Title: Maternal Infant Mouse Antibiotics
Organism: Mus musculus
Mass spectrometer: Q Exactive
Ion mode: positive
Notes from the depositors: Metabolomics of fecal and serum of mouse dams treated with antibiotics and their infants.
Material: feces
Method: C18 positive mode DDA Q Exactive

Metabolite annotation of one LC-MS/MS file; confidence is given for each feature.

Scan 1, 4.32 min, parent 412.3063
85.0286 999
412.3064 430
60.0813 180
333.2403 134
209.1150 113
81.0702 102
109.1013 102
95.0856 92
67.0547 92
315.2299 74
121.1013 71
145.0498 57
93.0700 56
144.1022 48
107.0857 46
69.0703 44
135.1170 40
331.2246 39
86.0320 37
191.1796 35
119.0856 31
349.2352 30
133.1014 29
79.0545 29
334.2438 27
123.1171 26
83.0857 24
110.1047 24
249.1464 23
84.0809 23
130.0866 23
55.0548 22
Fragments: 85.0286 C4H5O2+, 60.0813 C3H10N+. acylcarnitine; CAR 16:2;O; C23H41NO5; [M+H]+.

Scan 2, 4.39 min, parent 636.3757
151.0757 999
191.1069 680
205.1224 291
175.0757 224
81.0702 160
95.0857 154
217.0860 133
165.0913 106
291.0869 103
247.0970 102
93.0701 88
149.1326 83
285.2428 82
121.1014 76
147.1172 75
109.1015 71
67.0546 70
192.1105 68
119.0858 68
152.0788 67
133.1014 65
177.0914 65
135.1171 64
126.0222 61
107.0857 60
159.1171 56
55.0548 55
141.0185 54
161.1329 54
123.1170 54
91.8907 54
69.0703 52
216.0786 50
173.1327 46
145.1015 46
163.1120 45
Likely formula C34H50O10 ([M+NH4]+, ion C34H54NO10+).

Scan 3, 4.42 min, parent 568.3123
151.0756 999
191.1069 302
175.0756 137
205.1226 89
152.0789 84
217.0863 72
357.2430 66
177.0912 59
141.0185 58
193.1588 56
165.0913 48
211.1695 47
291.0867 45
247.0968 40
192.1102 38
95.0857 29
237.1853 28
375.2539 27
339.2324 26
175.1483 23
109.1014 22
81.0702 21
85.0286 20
Assigned ions: 191.1069 C12H15O2+, 175.0756 C11H11O2+, 151.0756 C9H11O2+. Likely formula C29H42O10 ([M+NH4]+, ion C29H46NO10+).

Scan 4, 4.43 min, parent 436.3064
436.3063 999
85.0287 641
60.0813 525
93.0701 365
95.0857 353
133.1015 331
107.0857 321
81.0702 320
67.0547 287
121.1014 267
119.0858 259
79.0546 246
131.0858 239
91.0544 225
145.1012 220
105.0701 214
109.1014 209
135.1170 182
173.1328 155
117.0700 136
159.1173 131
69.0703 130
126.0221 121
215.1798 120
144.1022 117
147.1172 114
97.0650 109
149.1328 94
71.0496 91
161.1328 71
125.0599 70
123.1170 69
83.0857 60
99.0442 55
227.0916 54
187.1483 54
[M+H]+ of CAR 18:4;O, C25H41NO5 (rule-based lipid annotation).

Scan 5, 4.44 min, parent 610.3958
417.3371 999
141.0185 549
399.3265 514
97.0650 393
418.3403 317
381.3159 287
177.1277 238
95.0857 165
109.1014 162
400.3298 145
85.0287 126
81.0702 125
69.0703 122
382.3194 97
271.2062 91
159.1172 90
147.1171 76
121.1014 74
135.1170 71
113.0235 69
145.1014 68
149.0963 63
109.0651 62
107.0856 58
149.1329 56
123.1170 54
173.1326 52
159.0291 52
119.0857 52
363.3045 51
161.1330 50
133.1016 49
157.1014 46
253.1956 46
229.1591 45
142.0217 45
Likely formula C33H52O9 ([M+NH4]+, ion C33H56NO9+). Class: Steroids and steroid derivatives.

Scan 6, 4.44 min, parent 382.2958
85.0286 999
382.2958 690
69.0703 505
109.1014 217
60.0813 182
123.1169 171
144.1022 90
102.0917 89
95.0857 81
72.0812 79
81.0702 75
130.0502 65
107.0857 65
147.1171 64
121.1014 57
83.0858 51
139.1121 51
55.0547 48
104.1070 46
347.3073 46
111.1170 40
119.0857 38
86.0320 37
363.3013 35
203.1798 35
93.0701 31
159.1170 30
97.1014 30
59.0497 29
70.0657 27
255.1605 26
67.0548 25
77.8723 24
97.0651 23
Fragments: 144.1022 C7H14NO2+, 123.1169 C9H15+, 109.1014 C8H13+, 85.0286 C4H5O2+, 69.0703 C5H9+, 60.0813 C3H10N+. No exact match. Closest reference: CAR 18:2 ([M+H]+ 424.3421), shifted by -42.0470 (-C3H6). Ion C22H40NO4+, neutral C22H39NO4. The scaffold is a hypothesis.

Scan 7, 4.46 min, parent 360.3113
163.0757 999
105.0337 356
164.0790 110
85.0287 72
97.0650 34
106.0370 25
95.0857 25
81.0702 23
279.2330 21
Fragments: 105.0337 C7H5O+, 85.0287 C4H5O2+. Formula only (level 4): C20H38O4, [M+NH4]+.

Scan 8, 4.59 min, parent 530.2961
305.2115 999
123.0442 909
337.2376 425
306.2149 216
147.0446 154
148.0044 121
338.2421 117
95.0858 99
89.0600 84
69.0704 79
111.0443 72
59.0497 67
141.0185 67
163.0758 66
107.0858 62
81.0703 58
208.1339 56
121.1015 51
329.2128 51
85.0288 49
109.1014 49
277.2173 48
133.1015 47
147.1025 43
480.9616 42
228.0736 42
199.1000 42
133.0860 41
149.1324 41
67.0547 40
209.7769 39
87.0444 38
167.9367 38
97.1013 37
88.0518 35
Likely formula C26H40O10 ([M+NH4]+, ion C26H44NO10+).
Structure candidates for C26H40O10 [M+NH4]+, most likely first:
COC(=O)CCCCCCCCCCCCc1cc(O)cc(OC2OC(C(=O)O)C(O)C(O)C2O)c1 (in silico) 14%
not listed 86%

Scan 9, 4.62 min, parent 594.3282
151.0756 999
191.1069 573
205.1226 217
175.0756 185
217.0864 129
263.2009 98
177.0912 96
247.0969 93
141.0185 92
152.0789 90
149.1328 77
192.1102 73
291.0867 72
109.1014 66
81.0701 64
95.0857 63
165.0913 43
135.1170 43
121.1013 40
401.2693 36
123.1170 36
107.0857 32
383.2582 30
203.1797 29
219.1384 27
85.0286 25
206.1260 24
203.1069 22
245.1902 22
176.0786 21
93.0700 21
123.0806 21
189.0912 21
Likely formula C31H44O10 ([M+NH4]+, ion C31H48NO10+).

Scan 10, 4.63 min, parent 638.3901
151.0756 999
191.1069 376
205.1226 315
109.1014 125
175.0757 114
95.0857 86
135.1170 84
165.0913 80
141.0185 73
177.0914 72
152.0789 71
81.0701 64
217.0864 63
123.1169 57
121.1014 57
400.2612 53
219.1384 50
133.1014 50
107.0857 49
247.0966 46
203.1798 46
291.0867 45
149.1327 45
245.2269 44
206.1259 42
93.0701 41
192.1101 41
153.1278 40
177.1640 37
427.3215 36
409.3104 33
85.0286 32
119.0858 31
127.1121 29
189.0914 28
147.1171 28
Likely formula C34H52O10 ([M+NH4]+, ion C34H56NO10+).

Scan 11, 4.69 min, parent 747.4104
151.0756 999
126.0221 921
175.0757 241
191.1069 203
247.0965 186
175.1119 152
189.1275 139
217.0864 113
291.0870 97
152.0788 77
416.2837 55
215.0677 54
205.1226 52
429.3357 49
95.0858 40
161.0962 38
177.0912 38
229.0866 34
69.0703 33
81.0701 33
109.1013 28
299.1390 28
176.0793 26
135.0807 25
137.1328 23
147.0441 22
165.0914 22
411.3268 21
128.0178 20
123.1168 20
Unassigned.

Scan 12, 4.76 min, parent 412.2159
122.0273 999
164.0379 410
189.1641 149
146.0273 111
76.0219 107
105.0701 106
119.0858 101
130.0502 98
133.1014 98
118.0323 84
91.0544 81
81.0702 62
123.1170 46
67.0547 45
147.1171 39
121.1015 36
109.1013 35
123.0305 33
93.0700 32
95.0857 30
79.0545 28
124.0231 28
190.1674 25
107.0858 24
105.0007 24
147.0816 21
Likely formula C21H33NO5S ([M+H]+, ion C21H34NO5S+).
Structure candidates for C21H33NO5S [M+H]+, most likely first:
CCCCCCCC=CC=CC=CC(CC(=O)O)SCC(NC(C)=O)C(=O)O (in silico) 14%
CCCCCC=CC=CC=CC(CCCC(=O)O)SCC(NC(C)=O)C(=O)O (in silico) 3%
not listed 83%

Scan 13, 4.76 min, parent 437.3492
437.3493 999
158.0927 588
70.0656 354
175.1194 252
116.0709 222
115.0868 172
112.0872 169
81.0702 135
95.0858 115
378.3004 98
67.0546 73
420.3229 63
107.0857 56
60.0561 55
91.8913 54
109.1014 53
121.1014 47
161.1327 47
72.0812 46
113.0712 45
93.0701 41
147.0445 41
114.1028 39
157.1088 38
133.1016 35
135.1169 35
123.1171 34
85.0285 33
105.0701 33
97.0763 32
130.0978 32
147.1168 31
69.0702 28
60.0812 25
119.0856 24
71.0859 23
Fragments: 175.1194 C6H15N4O2+, 158.0927 C6H12N3O2+, 116.0709 C5H10NO2+, 115.0868 C5H11N2O+, 112.0872 C5H10N3+, 70.0656 C4H8N+. Likely formula C24H44N4O3 ([M+H]+, ion C24H45N4O3+). Class: Carboxylic acids and derivatives.

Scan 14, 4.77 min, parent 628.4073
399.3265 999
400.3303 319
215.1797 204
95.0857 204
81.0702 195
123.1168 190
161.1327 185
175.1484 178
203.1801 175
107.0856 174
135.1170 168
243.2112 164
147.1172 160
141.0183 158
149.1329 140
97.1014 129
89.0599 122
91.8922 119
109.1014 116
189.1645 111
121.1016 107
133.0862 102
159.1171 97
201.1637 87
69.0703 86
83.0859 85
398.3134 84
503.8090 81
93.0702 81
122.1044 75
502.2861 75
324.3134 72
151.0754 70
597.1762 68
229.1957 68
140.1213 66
Likely formula C33H54O10 ([M+NH4]+, ion C33H58NO10+). Class: Steroids and steroid derivatives.

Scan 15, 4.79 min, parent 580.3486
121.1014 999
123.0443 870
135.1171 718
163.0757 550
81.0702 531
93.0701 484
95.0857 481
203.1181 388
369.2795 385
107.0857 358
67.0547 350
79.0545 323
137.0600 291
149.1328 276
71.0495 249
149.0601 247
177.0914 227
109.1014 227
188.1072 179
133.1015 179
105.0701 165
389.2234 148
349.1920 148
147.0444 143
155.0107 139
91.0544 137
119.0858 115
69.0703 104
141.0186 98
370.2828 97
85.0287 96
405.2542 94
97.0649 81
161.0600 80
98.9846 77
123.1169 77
Peaks explained: 123.0443 C7H7O2+, 121.1014 C9H13+. Likely formula C31H46O9 ([M+NH4]+, ion C31H50NO9+).

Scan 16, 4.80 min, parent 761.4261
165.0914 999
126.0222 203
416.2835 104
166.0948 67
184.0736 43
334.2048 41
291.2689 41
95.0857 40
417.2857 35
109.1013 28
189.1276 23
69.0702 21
Not annotated.

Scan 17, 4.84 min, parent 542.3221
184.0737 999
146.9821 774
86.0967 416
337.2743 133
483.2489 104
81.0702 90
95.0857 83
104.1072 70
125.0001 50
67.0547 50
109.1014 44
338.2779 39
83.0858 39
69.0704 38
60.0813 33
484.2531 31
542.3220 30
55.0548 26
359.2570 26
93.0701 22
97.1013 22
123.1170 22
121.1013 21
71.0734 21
The ion is C26H50NNaO7P+. Class: Glycerophospholipids.

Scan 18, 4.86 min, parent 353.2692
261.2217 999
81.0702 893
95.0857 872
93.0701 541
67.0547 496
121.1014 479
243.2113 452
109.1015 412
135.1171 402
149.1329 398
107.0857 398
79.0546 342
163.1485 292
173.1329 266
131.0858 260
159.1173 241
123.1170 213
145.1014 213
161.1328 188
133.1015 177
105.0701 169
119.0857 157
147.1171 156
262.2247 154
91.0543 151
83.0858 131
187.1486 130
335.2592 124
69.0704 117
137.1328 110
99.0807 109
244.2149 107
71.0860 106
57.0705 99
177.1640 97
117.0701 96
Fragments: 261.2217 C18H29O+, 121.1014 C9H13+, 95.0857 C7H11+, 93.0701 C7H9+, 81.0702 C6H9+, 67.0547 C5H7+. [M+H]+ of MG 18:3, C21H36O4.
